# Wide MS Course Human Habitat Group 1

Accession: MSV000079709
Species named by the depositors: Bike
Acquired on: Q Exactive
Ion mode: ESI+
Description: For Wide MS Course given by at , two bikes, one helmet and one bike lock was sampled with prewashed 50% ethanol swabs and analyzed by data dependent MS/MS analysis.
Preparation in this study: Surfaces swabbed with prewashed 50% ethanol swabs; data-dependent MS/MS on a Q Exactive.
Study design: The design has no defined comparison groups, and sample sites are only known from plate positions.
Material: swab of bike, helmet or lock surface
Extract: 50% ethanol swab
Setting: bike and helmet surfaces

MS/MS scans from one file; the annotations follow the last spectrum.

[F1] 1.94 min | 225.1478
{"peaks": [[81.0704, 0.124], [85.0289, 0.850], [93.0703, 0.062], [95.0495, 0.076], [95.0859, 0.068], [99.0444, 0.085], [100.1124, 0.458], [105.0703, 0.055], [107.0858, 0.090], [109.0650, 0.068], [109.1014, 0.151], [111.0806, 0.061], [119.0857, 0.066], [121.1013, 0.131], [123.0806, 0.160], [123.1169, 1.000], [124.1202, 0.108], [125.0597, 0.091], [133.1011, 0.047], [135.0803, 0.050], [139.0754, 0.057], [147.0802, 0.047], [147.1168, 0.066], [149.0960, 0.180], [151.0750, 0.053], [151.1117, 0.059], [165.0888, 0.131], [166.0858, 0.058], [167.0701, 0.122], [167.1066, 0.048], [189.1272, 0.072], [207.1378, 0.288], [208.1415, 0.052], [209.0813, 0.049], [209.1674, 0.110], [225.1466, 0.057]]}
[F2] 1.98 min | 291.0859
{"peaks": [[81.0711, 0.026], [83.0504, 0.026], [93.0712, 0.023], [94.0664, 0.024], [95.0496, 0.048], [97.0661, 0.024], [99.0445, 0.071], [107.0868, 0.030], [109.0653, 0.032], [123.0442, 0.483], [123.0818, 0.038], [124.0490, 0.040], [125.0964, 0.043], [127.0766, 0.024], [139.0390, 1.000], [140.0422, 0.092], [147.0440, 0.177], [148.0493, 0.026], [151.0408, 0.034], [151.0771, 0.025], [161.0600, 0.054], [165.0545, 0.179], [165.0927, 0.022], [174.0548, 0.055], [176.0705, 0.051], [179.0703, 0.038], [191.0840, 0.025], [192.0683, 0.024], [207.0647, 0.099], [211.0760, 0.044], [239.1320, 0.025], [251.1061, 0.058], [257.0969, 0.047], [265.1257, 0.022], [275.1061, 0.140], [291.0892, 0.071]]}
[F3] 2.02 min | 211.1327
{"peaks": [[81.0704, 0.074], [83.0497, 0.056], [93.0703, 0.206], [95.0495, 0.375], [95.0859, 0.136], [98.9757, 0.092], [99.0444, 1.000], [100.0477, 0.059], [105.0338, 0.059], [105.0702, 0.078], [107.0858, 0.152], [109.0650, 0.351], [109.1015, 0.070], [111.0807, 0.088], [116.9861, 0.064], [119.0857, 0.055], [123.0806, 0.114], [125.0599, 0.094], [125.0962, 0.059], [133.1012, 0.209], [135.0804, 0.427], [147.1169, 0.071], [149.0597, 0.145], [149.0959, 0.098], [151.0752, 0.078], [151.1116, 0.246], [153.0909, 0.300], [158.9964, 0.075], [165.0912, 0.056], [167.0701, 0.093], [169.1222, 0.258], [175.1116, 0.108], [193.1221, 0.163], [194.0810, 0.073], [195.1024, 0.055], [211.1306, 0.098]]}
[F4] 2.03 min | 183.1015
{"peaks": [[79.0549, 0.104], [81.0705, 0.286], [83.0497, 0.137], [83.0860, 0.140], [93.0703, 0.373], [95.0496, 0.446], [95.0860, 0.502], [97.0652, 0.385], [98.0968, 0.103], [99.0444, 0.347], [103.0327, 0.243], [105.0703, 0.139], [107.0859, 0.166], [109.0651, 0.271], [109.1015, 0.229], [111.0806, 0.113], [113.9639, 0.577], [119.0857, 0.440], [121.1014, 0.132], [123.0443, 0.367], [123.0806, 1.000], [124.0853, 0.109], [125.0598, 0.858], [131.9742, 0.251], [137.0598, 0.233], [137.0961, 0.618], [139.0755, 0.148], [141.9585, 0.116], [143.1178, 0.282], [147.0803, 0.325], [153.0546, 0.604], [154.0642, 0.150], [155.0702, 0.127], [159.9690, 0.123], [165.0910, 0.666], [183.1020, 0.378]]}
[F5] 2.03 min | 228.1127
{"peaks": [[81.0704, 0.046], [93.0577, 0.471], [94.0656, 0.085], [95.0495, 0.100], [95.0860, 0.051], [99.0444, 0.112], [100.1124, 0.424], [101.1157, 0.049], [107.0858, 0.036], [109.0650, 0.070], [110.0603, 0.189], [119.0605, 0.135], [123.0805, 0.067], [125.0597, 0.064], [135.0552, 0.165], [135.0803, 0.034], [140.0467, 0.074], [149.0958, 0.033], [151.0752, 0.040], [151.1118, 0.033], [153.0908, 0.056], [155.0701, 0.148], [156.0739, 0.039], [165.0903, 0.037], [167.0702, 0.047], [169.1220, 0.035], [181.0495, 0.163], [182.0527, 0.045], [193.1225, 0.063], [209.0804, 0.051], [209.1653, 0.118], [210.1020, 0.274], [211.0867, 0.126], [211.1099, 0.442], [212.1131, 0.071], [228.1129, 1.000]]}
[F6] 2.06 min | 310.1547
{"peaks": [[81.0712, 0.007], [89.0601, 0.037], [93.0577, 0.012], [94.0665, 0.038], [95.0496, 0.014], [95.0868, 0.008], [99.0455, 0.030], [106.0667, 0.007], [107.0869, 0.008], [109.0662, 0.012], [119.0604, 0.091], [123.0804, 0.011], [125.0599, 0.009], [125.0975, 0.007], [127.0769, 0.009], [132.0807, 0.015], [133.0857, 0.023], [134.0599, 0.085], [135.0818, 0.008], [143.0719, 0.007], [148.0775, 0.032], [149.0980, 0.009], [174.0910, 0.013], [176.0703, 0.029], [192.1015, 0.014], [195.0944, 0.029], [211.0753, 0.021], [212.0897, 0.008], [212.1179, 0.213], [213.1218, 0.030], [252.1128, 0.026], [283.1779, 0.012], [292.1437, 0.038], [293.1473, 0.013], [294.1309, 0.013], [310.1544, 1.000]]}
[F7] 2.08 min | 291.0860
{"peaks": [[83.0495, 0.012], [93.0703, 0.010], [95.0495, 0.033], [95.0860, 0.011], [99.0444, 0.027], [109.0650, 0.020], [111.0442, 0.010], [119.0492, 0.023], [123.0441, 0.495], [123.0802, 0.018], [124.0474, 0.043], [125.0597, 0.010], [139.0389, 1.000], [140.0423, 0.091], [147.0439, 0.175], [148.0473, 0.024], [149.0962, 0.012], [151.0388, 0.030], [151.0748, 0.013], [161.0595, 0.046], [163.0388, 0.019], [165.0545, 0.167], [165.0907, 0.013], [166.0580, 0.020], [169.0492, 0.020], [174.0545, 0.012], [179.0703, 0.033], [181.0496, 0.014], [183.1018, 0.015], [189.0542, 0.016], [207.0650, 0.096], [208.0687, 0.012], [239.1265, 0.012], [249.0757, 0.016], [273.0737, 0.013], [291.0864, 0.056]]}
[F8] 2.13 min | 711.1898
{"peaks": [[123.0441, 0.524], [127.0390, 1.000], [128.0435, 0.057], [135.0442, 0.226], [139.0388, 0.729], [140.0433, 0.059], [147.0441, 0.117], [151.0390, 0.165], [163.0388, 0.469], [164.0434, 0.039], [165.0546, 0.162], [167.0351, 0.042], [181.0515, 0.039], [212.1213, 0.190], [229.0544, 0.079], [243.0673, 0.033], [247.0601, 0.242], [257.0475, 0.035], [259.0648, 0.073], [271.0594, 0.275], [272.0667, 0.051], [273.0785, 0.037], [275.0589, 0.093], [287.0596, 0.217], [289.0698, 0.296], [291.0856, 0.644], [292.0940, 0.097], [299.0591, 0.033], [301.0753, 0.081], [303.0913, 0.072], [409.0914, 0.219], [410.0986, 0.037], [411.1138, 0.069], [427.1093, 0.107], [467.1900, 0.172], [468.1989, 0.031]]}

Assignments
F1 (225.1478): Likely formula C13H20O3 ([M+H]+, ion C13H21O3+).
Peaks: m/z 81.0704 C6H9+; m/z 85.0289 C4H5O2+; m/z 93.0703 C7H9+; m/z 95.0495 C6H7O+; m/z 95.0859 C7H11+; m/z 99.0444 C5H7O2+; m/z 105.0703 C8H9+; m/z 107.0858 C8H11+; m/z 109.0650 C7H9O+; m/z 109.1014 C8H13+; m/z 111.0806 C7H11O+; m/z 119.0857 C9H11+; m/z 121.1013 C9H13+; m/z 123.0806 C8H11O+; m/z 123.1169 C9H15+; m/z 125.0597 C7H9O2+; m/z 133.1011 C10H13+; m/z 135.0803 C9H11O+; m/z 139.0754 C8H11O2+; m/z 147.0802 C10H11O+; m/z 147.1168 C11H15+; m/z 149.0960 C10H13O+; m/z 151.0750 C9H11O2+; m/z 151.1117 C10H15O+; m/z 167.0701 C9H11O3+; m/z 167.1066 C10H15O2+; m/z 189.1272 C13H17O+; m/z 207.1378 C13H19O2+; m/z 225.1466 C13H21O3+ (precursor)
F2 (291.0859): Tentative: epicatechin (C15H14O6, [M+H]+), Oc1cc(O)c2c(c1)OC(c1ccc(O)c(O)c1)C(O)C2, or a close isomer. The isomer 3`,4,4`,5,7-Pentahydroxyflavan (Oc1cc(O)c2c(c1)OC(c1ccc(O)c(O)c1)CC2O) fits about as well.
Peaks: m/z 95.0496 C6H7O+; m/z 123.0442 C7H7O2+; m/z 139.0390 C7H7O3+; m/z 147.0440 C9H7O2+; m/z 161.0600 C10H9O2+; m/z 165.0545 C9H9O3+; m/z 179.0703 C10H11O3+; m/z 207.0647 C11H11O4+; m/z 291.0892 C15H15O6+ (precursor)
F3 (211.1327): The ion is C12H19O3+.
Peaks: m/z 81.0704 C6H9+; m/z 83.0497 C5H7O+; m/z 93.0703 C7H9+; m/z 95.0495 C6H7O+; m/z 95.0859 C7H11+; m/z 99.0444 C5H7O2+; m/z 105.0338 C7H5O+; m/z 105.0702 C8H9+; m/z 107.0858 C8H11+; m/z 109.0650 C7H9O+; m/z 109.1015 C8H13+; m/z 111.0807 C7H11O+; m/z 119.0857 C9H11+; m/z 123.0806 C8H11O+; m/z 125.0599 C7H9O2+; m/z 125.0962 C8H13O+; m/z 133.1012 C10H13+; m/z 135.0804 C9H11O+; m/z 147.1169 C11H15+; m/z 149.0597 C9H9O2+; m/z 149.0959 C10H13O+; m/z 151.0752 C9H11O2+; m/z 151.1116 C10H15O+; m/z 153.0909 C9H13O2+; m/z 165.0912 C10H13O2+; m/z 167.0701 C9H11O3+; m/z 169.1222 C10H17O2+; m/z 175.1116 C12H15O+; m/z 193.1221 C12H17O2+; m/z 195.1024 C11H15O3+; m/z 211.1306 C12H19O3+ (precursor)
F4 (183.1015): The ion is C10H15O3+.
Peaks: m/z 79.0549 C6H7+; m/z 81.0705 C6H9+; m/z 83.0497 C5H7O+; m/z 83.0860 C6H11+; m/z 93.0703 C7H9+; m/z 95.0496 C6H7O+; m/z 95.0860 C7H11+; m/z 97.0652 C6H9O+; m/z 99.0444 C5H7O2+; m/z 105.0703 C8H9+; m/z 107.0859 C8H11+; m/z 109.0651 C7H9O+; m/z 109.1015 C8H13+; m/z 111.0806 C7H11O+; m/z 119.0857 C9H11+; m/z 121.1014 C9H13+; m/z 123.0443 C7H7O2+; m/z 123.0806 C8H11O+; m/z 125.0598 C7H9O2+; m/z 137.0598 C8H9O2+; m/z 137.0961 C9H13O+; m/z 139.0755 C8H11O2+; m/z 147.0803 C10H11O+; m/z 153.0546 C8H9O3+; m/z 155.0702 C8H11O3+; m/z 165.0910 C10H13O2+; m/z 183.1020 C10H15O3+ (precursor)
F5 (228.1127): Likely formula C13H13N3O ([M+H]+, ion C13H14N3O+).
Peaks: m/z 81.0704 C6H9+; m/z 93.0577 C6H7N+•; m/z 94.0656 C6H8N+; m/z 95.0495 C6H7O+; m/z 95.0860 C7H11+; m/z 107.0858 C8H11+; m/z 109.0650 C7H9O+; m/z 110.0603 C6H8NO+; m/z 119.0605 C7H7N2+; m/z 123.0805 C8H11O+; m/z 135.0552 C7H7N2O+; m/z 135.0803 C9H11O+; m/z 210.1020 C13H12N3+; m/z 211.0867 C13H11N2O+; m/z 211.1099 C13H13N3+•; m/z 228.1129 C13H14N3O+ (precursor)
F6 (310.1547): Likely formula C18H19N3O2 ([M+H]+, ion C18H20N3O2+).
Peaks: m/z 95.0496 C6H7O+; m/z 119.0604 C7H7N2+; m/z 123.0804 C8H11O+; m/z 125.0599 C7H9O2+; m/z 132.0807 C9H10N+; m/z 134.0599 C8H8NO+; m/z 174.0910 C11H12NO+; m/z 176.0703 C10H10NO2+; m/z 192.1015 C11H14NO2+; m/z 211.0753 C14H11O2+; m/z 212.1179 C13H14N3+; m/z 252.1128 C15H14N3O+; m/z 292.1437 C18H18N3O+; m/z 310.1544 C18H20N3O2+ (precursor)
F7 (291.0860): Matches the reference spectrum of epicatechin. Formula C15H14O6, ion [M+H]+, structure Oc1cc(O)c2c(c1)OC(c1ccc(O)c(O)c1)C(O)C2. Could also be 3`,4,4`,5,7-Pentahydroxyflavan (Oc1cc(O)c2c(c1)OC(c1ccc(O)c(O)c1)CC2O). Class: Phenylpropanoids and polyketides / Flavonoids. Co-elutes with F8, which gives this ion as a fragment: possibly formed in the source.
Peaks: m/z 95.0495 C6H7O+; m/z 119.0492 C8H7O+; m/z 123.0441 C7H7O2+; m/z 139.0389 C7H7O3+; m/z 147.0439 C9H7O2+; m/z 151.0388 C8H7O3+; m/z 161.0595 C10H9O2+; m/z 163.0388 C9H7O3+; m/z 165.0545 C9H9O3+; m/z 169.0492 C8H9O4+; m/z 179.0703 C10H11O3+; m/z 181.0496 C9H9O4+; m/z 189.0542 C11H9O3+; m/z 207.0650 C11H11O4+; m/z 249.0757 C13H13O5+; m/z 291.0864 C15H15O6+ (precursor)
F8 (711.1898): Likely formula C35H34O16 ([M+H]+, ion C35H35O16+). Likely class: Flavonoids.
Peaks: m/z 123.0441 C7H7O2+; m/z 127.0390 C6H7O3+; m/z 135.0442 C8H7O2+; m/z 139.0388 C7H7O3+; m/z 147.0441 C9H7O2+; m/z 151.0390 C8H7O3+; m/z 163.0388 C9H7O3+; m/z 165.0546 C9H9O3+; m/z 229.0544 C6H13O9+; m/z 247.0601 C13H11O5+; m/z 259.0648 C7H15O10+; m/z 271.0594 C15H11O5+; m/z 287.0596 C8H15O11+; m/z 289.0698 C15H13O6+; m/z 291.0856 C15H15O6+; m/z 301.0753 C9H17O11+; m/z 303.0913 C9H19O11+; m/z 409.0914 C22H17O8+; m/z 411.1138 C15H23O13+; m/z 427.1093 C15H23O14+
Ranked candidates for C35H34O16 [M+H]+: 0.16 Oc1cc(O)c2c(c1)OC(c1ccc(O)c(O)c1)C(OC1OCC(O)C(O)C1O)C2c1c(O)cc(O)c2c1OC(c1ccc(O)c(O)c1)C(O)C2 (in silico); 0.06 Oc1cc(O)c2c(c1)OC(c1ccc(O)c(O)c1)C(O)C2c1c(OC2OCC(O)C(O)C2O)cc(O)c2c1OC(c1ccc(O)c(O)c1)C(O)C2; 0.78 something else
